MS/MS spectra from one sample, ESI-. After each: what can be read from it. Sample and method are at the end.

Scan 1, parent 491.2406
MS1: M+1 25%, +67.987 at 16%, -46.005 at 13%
167.011;6
255.233;100 = C16H31O2-
423.251;2
Assignment: The ion is C21H41NaO9P-. Likely class: Glycerophospholipids. Another ion of the same compound would help confirm this. Confidence 0.93. Eluted at 467 s. CE 30.

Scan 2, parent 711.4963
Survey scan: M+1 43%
279.234;100 = C18H31O2-
280.235;24
281.248;73 = C18H33O2-
711.500;12 = C40H72O8P- (precursor)
Assignment: C40H72O8P-; most likely C40H73O8P as [M-H]-. No structure assigned. Likely class: Glycerophospholipids. Confidence 0.99. Eluted at 464 s. CE 30.
Chance of each structure for C40H73O8P [M-H]-: CCCCCC=CCC=CCCCCCCCC(=O)OCC(COP(=O)(O)OC)OC(=O)CCCCCCCC=CCCCCCCCC (in silico), p=10%; CCCCCC=CCC=CCCCCCCCCCC(=O)OC(COC(=O)CCCCCCCC=CCCCCCC)COP(=O)(O)OC, p=4%; CCCCCC=CCC=CCCCCCCCC(=O)OC(COC(=O)CCCCCCCC=CCCCCCCC)COP(=O)(O)OCC, p=3%; something else, p=83%

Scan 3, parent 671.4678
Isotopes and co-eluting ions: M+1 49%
152.995;50 = C3H6O5P-
255.233;100 = C16H31O2-
279.233;35 = C18H31O2-
391.224;34 = C19H36O6P-
409.238;19
415.229;10
Assignment: Head-group and chain ions give phosphatidic acid: PA 16:0_18:2, C37H69O8P, [M-H]-. Double-bond positions are not determined. Eluted at 462 s. CE 30.

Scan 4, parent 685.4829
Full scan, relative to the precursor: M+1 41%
110.984;2
255.234;36 = C16H31O2-
277.215;3
279.233;100 = C18H31O2-
423.252;9 = C20H40O7P-
685.482;6 = C38H70O8P- (precursor)
Assignment: [M-H]- of C38H71O8P: CCCCCC=CCC=CCCCCCCCC(=O)OC(COC(=O)CCCCCCCCCCCCCCC)COP(=O)(O)OC, or an isomer much like it. Likely class: Glycerophospholipids. Confidence 0.96. Eluted at 461 s. CE 30.
Chance of each structure for C38H71O8P [M-H]-: CCCCCC=CCC=CCCCCCCCC(=O)OC(COC(=O)CCCCCCCCCCCCCCC)COP(=O)(O)OC, p=16%; CCCCCCCC=CCCCCCCCC(=O)OCC(COP(=O)(O)OC)OC(=O)CCCCCCCC=CCCCCCCC, p=5%; CCCCCCC=CCC=CCCCCCCCC(=O)OC(COC(=O)CCCCCCCCCCCCCC)COP(=O)(O)OC, p=4%; CCCCCC=CCC=CCCCCCCCC(=O)OCC(COP(=O)(O)OC)OC(=O)CCCCCCCCCCCCCCC (in silico), p=3%; something else, p=72%

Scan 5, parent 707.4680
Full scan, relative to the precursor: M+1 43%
277.218;100 = C18H29O2-
279.233;73 = C18H31O2-
445.238;6
447.256;3
707.467;9 = C40H68O8P- (precursor)
Assignment: C40H68O8P-; most likely C40H69O8P as [M-H]-. No structure assigned. Confidence 0.98. Eluted at 462 s. CE 30.
Chance of each structure for C40H69O8P [M-H]-: CCCCCC=CCC=CCC=CCCCCC(=O)OCC(COP(=O)(O)OC)OC(=O)CCCCCCCC=CCC=CCCCCC (in silico), p=16%; something else, p=84%

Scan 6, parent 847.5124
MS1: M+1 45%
185.021;3
255.176;2
255.233;65 = C16H31O2-
256.236;2
421.238;3
422.239;2
423.252;100
424.254;4
425.259;3
Assignment: The ion is C40H81O14P2-. Another ion of the same compound would help confirm this. Confidence 0.98. Eluted at 457 s. CE 30.

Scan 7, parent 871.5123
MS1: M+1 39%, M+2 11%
255.234;48 = C16H31O2-
279.233;43 = C18H31O2-
423.253;78
423.707;4
424.254;5
425.260;5
447.251;100 = C22H40O7P-
449.260;4
871.503;10 = C42H81O14P2- (precursor)
Assignment: The ion is C42H81O14P2-. Another ion of the same compound would help confirm this. Confidence 0.91. Eluted at 458 s. CE 30.

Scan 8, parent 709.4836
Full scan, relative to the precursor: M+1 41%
277.218;4 = C18H29O2-
278.222;3
279.233;100 = C18H31O2-
280.238;4
447.252;5 = C22H40O7P-
709.480;7 = C40H70O8P- (precursor)
Assignment: Lipid *OCC(COP(=O)(O)OC)O* with * = 2 chains, 36:4 in total (C40H71O8P, [M-H]-), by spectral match. Eluted at 460 s. CE 30.

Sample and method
Sample origin: Ipomoea batatas
Acquired on: Shimadzu LCMS-9030
Sample: material: leaves; strain: Atacama; extract: 80% methanol; method: reversed-phase C18, negative mode, Shimadzu LCMS-9030 qTOF; sample source: leaves Biological Replication
Study: Metabolomic profiles of sweet potato (Ipomoea batatas) cultivars: Insights into biochemical differences
Repository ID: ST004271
